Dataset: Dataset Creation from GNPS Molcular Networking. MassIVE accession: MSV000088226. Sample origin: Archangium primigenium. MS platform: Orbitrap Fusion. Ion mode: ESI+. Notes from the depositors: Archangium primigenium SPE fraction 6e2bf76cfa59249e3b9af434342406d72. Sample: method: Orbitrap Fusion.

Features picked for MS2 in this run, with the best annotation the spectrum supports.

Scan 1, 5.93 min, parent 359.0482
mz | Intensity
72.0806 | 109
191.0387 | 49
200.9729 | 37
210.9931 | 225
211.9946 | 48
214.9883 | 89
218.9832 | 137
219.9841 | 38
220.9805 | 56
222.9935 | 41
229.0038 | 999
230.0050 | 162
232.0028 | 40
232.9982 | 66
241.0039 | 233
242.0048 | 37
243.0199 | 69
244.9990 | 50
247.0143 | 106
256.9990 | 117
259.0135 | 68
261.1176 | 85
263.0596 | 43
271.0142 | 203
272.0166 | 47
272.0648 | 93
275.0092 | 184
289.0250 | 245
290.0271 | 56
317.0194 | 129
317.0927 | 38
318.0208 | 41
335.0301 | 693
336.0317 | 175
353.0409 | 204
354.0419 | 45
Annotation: No annotation.

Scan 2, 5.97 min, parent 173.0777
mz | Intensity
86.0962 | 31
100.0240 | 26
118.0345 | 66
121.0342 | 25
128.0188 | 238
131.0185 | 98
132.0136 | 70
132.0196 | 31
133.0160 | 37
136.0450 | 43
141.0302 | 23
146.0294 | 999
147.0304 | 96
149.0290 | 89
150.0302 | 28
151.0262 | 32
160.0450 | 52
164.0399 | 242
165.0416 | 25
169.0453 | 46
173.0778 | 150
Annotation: Unassigned.

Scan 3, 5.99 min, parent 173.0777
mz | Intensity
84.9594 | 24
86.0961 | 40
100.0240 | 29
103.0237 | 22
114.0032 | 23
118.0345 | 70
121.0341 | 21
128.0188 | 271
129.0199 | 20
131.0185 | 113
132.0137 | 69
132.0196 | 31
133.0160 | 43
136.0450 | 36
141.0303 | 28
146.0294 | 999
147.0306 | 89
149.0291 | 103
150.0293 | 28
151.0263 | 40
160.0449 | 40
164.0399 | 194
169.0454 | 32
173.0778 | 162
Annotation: Not annotated.

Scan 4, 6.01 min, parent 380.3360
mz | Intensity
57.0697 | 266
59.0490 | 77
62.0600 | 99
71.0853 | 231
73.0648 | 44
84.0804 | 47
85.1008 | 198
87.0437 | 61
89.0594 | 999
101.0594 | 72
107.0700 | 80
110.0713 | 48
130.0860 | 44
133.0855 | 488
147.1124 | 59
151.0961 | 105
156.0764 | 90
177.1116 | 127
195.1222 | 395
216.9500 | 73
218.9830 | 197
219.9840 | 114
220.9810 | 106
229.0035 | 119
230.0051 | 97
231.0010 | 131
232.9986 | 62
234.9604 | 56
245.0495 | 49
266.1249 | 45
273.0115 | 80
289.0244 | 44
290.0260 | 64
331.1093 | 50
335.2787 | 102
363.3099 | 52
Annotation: The ion is C20H46NO5+. Likely class: Organooxygen compounds. Confidence 1.00.
Fragment ions: 363.3099: C20H43O5+ (loss of NH3); 335.2787: C18H39O5+ (loss of C2H7N); 195.1222: C8H19O5+ (loss of C12H27N); 151.0961: C6H15O4+; 107.0700: C4H11O3+; 101.0594: C5H9O2+; 87.0437: C4H7O2+; 85.1008: C6H13+; 73.0648: C4H9O+; 71.0853: C5H11+; 59.0490: C3H7O+; 57.0697: C4H9+

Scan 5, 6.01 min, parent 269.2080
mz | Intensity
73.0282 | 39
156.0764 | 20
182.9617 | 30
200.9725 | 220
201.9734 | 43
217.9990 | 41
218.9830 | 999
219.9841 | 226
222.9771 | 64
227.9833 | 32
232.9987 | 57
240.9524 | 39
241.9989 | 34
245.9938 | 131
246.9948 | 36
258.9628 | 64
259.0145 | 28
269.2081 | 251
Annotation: Unassigned.

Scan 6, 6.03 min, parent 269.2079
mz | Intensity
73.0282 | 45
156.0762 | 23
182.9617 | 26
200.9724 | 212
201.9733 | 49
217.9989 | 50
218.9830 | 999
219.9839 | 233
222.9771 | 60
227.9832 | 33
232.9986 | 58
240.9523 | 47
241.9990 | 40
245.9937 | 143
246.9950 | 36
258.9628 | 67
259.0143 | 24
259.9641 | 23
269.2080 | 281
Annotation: Not annotated.

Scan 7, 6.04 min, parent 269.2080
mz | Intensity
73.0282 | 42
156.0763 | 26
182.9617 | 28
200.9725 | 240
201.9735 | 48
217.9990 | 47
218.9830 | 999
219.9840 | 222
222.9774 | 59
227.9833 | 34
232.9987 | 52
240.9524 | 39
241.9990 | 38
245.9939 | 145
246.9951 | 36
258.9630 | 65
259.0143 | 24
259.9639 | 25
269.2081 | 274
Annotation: No annotation.

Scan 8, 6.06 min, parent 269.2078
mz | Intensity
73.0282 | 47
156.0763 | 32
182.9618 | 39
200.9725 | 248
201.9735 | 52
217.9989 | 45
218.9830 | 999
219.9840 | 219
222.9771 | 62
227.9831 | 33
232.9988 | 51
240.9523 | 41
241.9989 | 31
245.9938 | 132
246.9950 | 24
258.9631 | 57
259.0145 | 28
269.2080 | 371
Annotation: Unknown.

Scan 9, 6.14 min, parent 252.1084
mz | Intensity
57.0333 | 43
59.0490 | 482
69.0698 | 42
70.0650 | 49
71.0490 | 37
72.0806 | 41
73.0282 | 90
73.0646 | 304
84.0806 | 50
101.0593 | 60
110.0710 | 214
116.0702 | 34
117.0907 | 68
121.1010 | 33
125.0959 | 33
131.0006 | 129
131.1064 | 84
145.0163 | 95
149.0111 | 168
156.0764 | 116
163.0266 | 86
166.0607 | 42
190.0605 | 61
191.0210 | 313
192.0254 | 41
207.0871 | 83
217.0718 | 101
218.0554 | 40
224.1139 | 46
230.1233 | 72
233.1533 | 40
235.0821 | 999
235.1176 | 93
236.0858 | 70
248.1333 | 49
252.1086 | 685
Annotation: The ion is C10H14N5O3+. Likely class: Carboxylic acids and derivatives. Confidence 0.97.
Chance of each structure for C10H15N5O4 [M+H-H2O]+: Asparaginyl-Histidine, NC(=O)CC(N)C(=O)NC(Cc1c[nH]cn1)C(=O)O 16%; none of these 84%
Fragment ions: 252.1086: C10H14N5O3+ precursor; 235.0821: C10H11N4O3+ (loss of NH3); 224.1139: C9H14N5O2+ (loss of CO); 217.0718: C10H9N4O2+ (loss of H2O + NH3); 207.0871: C9H11N4O2+ (loss of CH3NO); 190.0605: C9H8N3O2+ (loss of CH6N2O); 166.0607: C7H8N3O2+ (loss of C3H6N2O); 156.0764: C6H10N3O2+ (loss of C4H4N2O); 110.0710: C5H8N3+ (loss of C5H6N2O3); 101.0593: C5H9O2+ (loss of C5H5N5O); 84.0806: C5H10N+ (loss of C5H4N4O3); 73.0646: C4H9O+ (loss of C6H5N5O2); 73.0282: C3H5O2+ (loss of C7H9N5O); 72.0806: C4H10N+ (loss of C6H4N4O3); 70.0650: C4H8N+ (loss of C6H6N4O3); 69.0698: C5H9+ (loss of C5H5N5O3); 59.0490: C3H7O+ (loss of C7H7N5O2); 57.0333: C3H5O+ (loss of C7H9N5O2)

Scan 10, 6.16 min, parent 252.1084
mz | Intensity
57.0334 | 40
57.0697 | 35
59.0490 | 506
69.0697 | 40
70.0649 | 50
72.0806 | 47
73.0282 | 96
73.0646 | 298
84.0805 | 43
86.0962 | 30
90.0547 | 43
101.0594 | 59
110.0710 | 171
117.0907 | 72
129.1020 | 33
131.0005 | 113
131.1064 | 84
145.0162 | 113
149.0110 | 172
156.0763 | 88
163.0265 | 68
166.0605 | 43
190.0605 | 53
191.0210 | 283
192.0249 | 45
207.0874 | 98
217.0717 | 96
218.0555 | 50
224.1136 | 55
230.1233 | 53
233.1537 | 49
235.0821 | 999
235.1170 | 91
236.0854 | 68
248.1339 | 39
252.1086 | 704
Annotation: The ion is C10H14N5O3+. Likely class: Carboxylic acids and derivatives. Confidence 0.97.
Chance of each structure for C10H15N5O4 [M+H-H2O]+: Asparaginyl-Histidine, NC(=O)CC(N)C(=O)NC(Cc1c[nH]cn1)C(=O)O 16%; none of these 84%
Fragment ions: 252.1086: C10H14N5O3+ precursor; 235.0821: C10H11N4O3+ (loss of NH3); 224.1136: C9H14N5O2+ (loss of CO); 217.0717: C10H9N4O2+ (loss of H2O + NH3); 207.0874: C9H11N4O2+ (loss of CH3NO); 190.0605: C9H8N3O2+ (loss of CH6N2O); 166.0605: C7H8N3O2+ (loss of C3H6N2O); 156.0763: C6H10N3O2+ (loss of C4H4N2O); 110.0710: C5H8N3+ (loss of C5H6N2O3); 101.0594: C5H9O2+ (loss of C5H5N5O); 90.0547: C3H8NO2+ (loss of C7H6N4O); 84.0805: C5H10N+ (loss of C5H4N4O3); 73.0646: C4H9O+ (loss of C6H5N5O2); 73.0282: C3H5O2+ (loss of C7H9N5O); 72.0806: C4H10N+ (loss of C6H4N4O3); 70.0649: C4H8N+ (loss of C6H6N4O3); 69.0697: C5H9+ (loss of C5H5N5O3); 59.0490: C3H7O+ (loss of C7H7N5O2)

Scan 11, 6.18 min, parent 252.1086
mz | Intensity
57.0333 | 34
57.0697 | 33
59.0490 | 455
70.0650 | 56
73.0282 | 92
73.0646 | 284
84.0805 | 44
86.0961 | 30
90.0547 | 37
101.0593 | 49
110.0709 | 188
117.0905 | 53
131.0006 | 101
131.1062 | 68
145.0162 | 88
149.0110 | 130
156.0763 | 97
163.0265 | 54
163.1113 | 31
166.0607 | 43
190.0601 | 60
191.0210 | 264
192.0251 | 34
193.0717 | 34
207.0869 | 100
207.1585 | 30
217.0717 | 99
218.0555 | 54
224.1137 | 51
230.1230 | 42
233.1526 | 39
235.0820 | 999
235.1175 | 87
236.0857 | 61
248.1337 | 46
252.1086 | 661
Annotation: The ion is C10H14N5O3+. Likely class: Carboxylic acids and derivatives. Confidence 0.97.
Chance of each structure for C10H15N5O4 [M+H-H2O]+: Asparaginyl-Histidine, NC(=O)CC(N)C(=O)NC(Cc1c[nH]cn1)C(=O)O 16%; none of these 84%
Fragment ions: 252.1086: C10H14N5O3+ precursor; 235.0820: C10H11N4O3+ (loss of NH3); 224.1137: C9H14N5O2+ (loss of CO); 217.0717: C10H9N4O2+ (loss of H2O + NH3); 207.0869: C9H11N4O2+ (loss of CH3NO); 190.0601: C9H8N3O2+ (loss of CH6N2O); 166.0607: C7H8N3O2+ (loss of C3H6N2O); 156.0763: C6H10N3O2+ (loss of C4H4N2O); 110.0709: C5H8N3+ (loss of C5H6N2O3); 101.0593: C5H9O2+ (loss of C5H5N5O); 84.0805: C5H10N+ (loss of C5H4N4O3); 73.0646: C4H9O+ (loss of C6H5N5O2); 73.0282: C3H5O2+ (loss of C7H9N5O); 70.0650: C4H8N+ (loss of C6H6N4O3); 59.0490: C3H7O+ (loss of C7H7N5O2)

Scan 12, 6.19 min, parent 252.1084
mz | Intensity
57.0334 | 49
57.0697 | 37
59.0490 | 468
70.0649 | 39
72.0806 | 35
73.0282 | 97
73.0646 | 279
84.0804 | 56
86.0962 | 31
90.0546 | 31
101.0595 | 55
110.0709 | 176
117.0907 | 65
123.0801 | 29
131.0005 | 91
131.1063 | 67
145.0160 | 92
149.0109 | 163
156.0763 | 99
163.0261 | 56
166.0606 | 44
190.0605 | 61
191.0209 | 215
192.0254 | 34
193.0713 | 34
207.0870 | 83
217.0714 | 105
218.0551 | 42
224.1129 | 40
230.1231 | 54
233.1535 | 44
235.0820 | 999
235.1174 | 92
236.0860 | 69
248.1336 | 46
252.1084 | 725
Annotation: The ion is C10H14N5O3+. Likely class: Carboxylic acids and derivatives. Confidence 0.97.
Chance of each structure for C10H15N5O4 [M+H-H2O]+: Asparaginyl-Histidine, NC(=O)CC(N)C(=O)NC(Cc1c[nH]cn1)C(=O)O 16%; none of these 84%
Fragment ions: 252.1084: C10H14N5O3+ precursor; 235.0820: C10H11N4O3+ (loss of NH3); 217.0714: C10H9N4O2+ (loss of H2O + NH3); 207.0870: C9H11N4O2+ (loss of CH3NO); 190.0605: C9H8N3O2+ (loss of CH6N2O); 166.0606: C7H8N3O2+ (loss of C3H6N2O); 156.0763: C6H10N3O2+ (loss of C4H4N2O); 110.0709: C5H8N3+ (loss of C5H6N2O3); 101.0595: C5H9O2+ (loss of C5H5N5O); 84.0804: C5H10N+ (loss of C5H4N4O3); 73.0646: C4H9O+ (loss of C6H5N5O2); 73.0282: C3H5O2+ (loss of C7H9N5O); 59.0490: C3H7O+ (loss of C7H7N5O2); 57.0334: C3H5O+ (loss of C7H9N5O2)

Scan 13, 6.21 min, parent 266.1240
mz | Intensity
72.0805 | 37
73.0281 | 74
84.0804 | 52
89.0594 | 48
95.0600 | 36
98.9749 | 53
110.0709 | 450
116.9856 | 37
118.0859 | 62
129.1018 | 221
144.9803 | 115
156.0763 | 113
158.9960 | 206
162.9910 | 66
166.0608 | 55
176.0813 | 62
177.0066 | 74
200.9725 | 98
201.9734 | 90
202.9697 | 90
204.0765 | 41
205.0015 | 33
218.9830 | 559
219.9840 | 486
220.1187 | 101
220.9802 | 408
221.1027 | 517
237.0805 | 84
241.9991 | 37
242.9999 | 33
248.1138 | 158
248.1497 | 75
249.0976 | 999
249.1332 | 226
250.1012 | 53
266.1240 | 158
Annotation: C11H16N5O3+; most likely C11H15N5O3 as [M+H]+. No structure assigned. Likely class: Carboxylic acids and derivatives. Confidence 0.93.
Fragment ions: 266.1240: C11H16N5O3+ precursor; 249.0976: C11H13N4O3+ (loss of NH3); 248.1138: C11H14N5O2+ (loss of H2O); 221.1027: C10H13N4O2+ (loss of CH3NO); 220.1187: C10H14N5O+ (loss of CH2O2); 204.0765: C10H10N3O2+ (loss of CH6N2O); 176.0813: C9H10N3O+ (loss of C2H6N2O2); 166.0608: C7H8N3O2+ (loss of C4H8N2O); 156.0763: C6H10N3O2+ (loss of C5H6N2O); 129.1018: C6H13N2O+ (loss of C5H3N3O2); 118.0859: C5H12NO2+ (loss of C6H4N4O); 110.0709: C5H8N3+ (loss of C6H8N2O3); 84.0804: C5H10N+ (loss of C6H6N4O3); 73.0281: C3H5O2+ (loss of C8H11N5O)

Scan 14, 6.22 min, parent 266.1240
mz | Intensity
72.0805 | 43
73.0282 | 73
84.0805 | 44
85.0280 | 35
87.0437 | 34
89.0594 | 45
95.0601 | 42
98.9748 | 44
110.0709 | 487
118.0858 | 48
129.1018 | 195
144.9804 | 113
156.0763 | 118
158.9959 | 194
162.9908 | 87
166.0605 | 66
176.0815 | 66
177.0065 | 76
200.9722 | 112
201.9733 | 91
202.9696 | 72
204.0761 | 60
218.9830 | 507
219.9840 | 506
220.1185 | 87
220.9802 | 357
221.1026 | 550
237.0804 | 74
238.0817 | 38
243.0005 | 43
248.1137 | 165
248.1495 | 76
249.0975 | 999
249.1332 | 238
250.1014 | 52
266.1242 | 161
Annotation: C11H16N5O3+; most likely C11H15N5O3 as [M+H]+. No structure assigned. Likely class: Carboxylic acids and derivatives. Confidence 0.93.
Fragment ions: 266.1242: C11H16N5O3+ precursor; 249.0975: C11H13N4O3+ (loss of NH3); 248.1137: C11H14N5O2+ (loss of H2O); 221.1026: C10H13N4O2+ (loss of CH3NO); 220.1185: C10H14N5O+ (loss of CH2O2); 204.0761: C10H10N3O2+ (loss of CH6N2O); 176.0815: C9H10N3O+ (loss of C2H6N2O2); 166.0605: C7H8N3O2+ (loss of C4H8N2O); 156.0763: C6H10N3O2+ (loss of C5H6N2O); 129.1018: C6H13N2O+ (loss of C5H3N3O2); 118.0858: C5H12NO2+ (loss of C6H4N4O); 110.0709: C5H8N3+ (loss of C6H8N2O3); 95.0601: C5H7N2+ (loss of C6H9N3O3); 84.0805: C5H10N+ (loss of C6H6N4O3); 73.0282: C3H5O2+ (loss of C8H11N5O); 72.0805: C4H10N+ (loss of C7H6N4O3)

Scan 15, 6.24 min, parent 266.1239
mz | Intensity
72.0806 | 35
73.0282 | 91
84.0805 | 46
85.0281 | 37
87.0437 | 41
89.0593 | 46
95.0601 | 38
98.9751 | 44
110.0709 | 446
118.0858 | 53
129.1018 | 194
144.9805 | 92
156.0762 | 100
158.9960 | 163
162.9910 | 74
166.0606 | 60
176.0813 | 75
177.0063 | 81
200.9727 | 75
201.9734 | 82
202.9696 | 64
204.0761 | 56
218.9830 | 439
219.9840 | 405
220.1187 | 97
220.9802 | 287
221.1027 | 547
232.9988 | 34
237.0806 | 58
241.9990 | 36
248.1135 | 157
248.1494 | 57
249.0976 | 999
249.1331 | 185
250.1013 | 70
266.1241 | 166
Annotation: C11H16N5O3+; most likely C11H15N5O3 as [M+H]+. No structure assigned. Likely class: Carboxylic acids and derivatives. Confidence 0.93.
Fragment ions: 266.1241: C11H16N5O3+ precursor; 249.0976: C11H13N4O3+ (loss of NH3); 248.1135: C11H14N5O2+ (loss of H2O); 221.1027: C10H13N4O2+ (loss of CH3NO); 220.1187: C10H14N5O+ (loss of CH2O2); 204.0761: C10H10N3O2+ (loss of CH6N2O); 176.0813: C9H10N3O+ (loss of C2H6N2O2); 166.0606: C7H8N3O2+ (loss of C4H8N2O); 156.0762: C6H10N3O2+ (loss of C5H6N2O); 129.1018: C6H13N2O+ (loss of C5H3N3O2); 118.0858: C5H12NO2+ (loss of C6H4N4O); 110.0709: C5H8N3+ (loss of C6H8N2O3); 87.0437: C4H7O2+ (loss of C7H9N5O); 84.0805: C5H10N+ (loss of C6H6N4O3); 73.0282: C3H5O2+ (loss of C8H11N5O)

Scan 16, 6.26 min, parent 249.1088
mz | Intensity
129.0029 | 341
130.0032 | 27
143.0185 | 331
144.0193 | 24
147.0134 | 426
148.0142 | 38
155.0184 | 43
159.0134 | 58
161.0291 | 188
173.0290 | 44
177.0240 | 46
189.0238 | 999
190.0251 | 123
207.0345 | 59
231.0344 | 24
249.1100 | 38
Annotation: Unknown.

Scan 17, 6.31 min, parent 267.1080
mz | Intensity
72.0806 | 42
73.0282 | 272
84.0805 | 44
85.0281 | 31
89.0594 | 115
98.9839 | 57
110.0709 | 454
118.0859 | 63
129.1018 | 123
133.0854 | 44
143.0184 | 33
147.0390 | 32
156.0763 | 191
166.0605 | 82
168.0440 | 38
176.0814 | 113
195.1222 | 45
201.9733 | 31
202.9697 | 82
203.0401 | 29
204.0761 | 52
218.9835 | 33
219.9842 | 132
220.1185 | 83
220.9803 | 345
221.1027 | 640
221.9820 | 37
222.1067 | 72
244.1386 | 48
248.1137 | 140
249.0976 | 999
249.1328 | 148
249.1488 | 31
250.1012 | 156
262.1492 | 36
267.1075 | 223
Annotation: C11H15N4O4+; most likely C11H14N4O4 as [M+H]+. No structure assigned. Likely class: Carboxylic acids and derivatives. Confidence 0.99.
Fragment ions: 267.1075: C11H15N4O4+ precursor; 249.0976: C11H13N4O3+ (loss of H2O); 221.1027: C10H13N4O2+ (loss of CH2O2); 204.0761: C10H10N3O2+ (loss of CH5NO2); 176.0814: C9H10N3O+ (loss of C2H5NO3); 166.0605: C7H8N3O2+ (loss of C4H7NO2); 156.0763: C6H10N3O2+ (loss of C5H5NO2); 118.0859: C5H12NO2+ (loss of C6H3N3O2); 110.0709: C5H8N3+ (loss of C6H7NO4); 89.0594: C4H9O2+ (loss of C7H6N4O2); 84.0805: C5H10N+ (loss of C6H5N3O4); 73.0282: C3H5O2+ (loss of C8H10N4O2); 72.0806: C4H10N+ (loss of C7H5N3O4)

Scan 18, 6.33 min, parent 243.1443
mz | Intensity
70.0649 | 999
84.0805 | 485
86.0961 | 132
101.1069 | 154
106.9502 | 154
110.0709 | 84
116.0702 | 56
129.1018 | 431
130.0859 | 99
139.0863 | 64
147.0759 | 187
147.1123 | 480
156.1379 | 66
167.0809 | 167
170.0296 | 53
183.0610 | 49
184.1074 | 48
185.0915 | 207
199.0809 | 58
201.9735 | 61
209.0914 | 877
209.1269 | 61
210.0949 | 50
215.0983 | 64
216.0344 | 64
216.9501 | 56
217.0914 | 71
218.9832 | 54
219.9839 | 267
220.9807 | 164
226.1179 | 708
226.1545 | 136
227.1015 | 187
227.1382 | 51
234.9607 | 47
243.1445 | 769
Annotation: Tentative composition C10H19N4O3+. Likely class: Carboxylic acids and derivatives. Confidence 0.84.
Fragment ions: 243.1445: C10H19N4O3+ precursor; 226.1179: C10H16N3O3+ (loss of NH3); 199.0809: C7H11N4O3+ (loss of C3H8); 185.0915: C8H13N2O3+ (loss of C2H6N2); 184.1074: C8H14N3O2+ (loss of C2H5NO); 167.0809: C8H11N2O2+ (loss of C2H8N2O); 156.1379: C9H18NO+ (loss of CHN3O2); 147.1123: C6H15N2O2+ (loss of C4H4N2O); 147.0759: C5H11N2O3+ (loss of C5H8N2); 139.0863: C7H11N2O+ (loss of C3H8N2O2); 130.0859: C6H12NO2+ (loss of C4H7N3O); 129.1018: C6H13N2O+ (loss of C4H6N2O2); 116.0702: C5H10NO2+ (loss of C5H9N3O); 110.0709: C5H8N3+ (loss of C5H11NO3); 101.1069: C5H13N2+ (loss of C5H6N2O3); 86.0961: C5H12N+ (loss of C5H7N3O3); 84.0805: C5H10N+ (loss of C5H9N3O3); 70.0649: C4H8N+ (loss of C6H11N3O3)
